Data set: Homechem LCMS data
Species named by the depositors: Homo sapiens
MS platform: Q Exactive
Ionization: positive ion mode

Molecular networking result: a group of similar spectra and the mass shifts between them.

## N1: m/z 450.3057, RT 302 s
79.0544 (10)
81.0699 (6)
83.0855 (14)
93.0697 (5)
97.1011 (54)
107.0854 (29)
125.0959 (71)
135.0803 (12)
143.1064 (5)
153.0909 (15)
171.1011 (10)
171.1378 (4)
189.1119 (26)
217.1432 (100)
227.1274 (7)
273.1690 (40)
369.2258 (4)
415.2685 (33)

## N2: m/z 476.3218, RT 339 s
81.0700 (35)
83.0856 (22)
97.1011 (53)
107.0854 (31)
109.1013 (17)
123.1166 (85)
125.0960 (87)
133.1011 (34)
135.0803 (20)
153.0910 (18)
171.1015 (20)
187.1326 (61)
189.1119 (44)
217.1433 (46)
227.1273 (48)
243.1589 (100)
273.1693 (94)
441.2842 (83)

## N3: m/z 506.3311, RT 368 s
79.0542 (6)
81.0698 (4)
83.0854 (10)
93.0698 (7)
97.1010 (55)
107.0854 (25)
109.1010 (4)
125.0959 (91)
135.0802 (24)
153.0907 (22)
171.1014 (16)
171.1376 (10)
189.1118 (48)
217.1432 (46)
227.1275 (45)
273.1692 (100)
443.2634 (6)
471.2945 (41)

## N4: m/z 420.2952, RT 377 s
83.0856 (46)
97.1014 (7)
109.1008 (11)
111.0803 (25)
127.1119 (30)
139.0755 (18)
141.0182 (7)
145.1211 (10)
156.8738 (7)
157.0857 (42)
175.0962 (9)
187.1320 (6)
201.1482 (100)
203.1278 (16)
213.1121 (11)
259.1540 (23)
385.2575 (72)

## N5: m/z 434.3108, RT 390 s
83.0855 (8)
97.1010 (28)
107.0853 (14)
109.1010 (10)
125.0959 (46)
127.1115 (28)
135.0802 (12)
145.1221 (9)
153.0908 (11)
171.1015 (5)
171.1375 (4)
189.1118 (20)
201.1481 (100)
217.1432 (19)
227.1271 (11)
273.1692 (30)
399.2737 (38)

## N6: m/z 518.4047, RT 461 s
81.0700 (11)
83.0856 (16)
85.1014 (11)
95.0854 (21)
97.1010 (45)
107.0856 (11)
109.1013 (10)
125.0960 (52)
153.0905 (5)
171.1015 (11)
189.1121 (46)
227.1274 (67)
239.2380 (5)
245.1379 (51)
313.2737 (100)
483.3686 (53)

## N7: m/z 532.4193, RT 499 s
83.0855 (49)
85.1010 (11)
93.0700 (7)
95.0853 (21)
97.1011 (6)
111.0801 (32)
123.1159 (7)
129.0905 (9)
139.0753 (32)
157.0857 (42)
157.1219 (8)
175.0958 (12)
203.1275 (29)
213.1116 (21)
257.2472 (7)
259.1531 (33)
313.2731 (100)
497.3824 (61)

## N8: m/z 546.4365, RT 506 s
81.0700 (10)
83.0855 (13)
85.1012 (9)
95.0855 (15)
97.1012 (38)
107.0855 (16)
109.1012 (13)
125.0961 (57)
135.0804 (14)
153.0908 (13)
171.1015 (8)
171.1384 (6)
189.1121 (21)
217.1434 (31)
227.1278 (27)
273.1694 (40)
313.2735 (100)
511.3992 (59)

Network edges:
N8 - N5: 112.1257 (+C8H16)
N8 - N7: 14.0173 (+CH2)
N8 - N6: 28.0319 (+C2H4)
N1 - N5: 15.9949 (+O)
N3 - N5: 72.0202 (+C3H4O2)
N5 - N4: 14.0156 (+CH2)
N2 - N5: 42.0110 (+C2H2O)

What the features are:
N8: Likely formula C30H56O7 ([M+NH4]+, ion C30H60NO7+).
N5: Likely formula C22H40O7 ([M+NH4]+, ion C22H44NO7+).
N7: Best ion formula, uncertain: C29H58NO7+.
N6: Composition C28H56NO7+; not identified further.
N1: Composition C22H44NO8+; not identified further.
N3: Likely formula C25H44O9 ([M+NH4]+, ion C25H48NO9+). Likely class: Glycerolipids.
N4: Composition C21H42NO7+; not identified further. Likely class: Glycerolipids.
N2: Likely formula C24H42O8 ([M+NH4]+, ion C24H46NO8+).
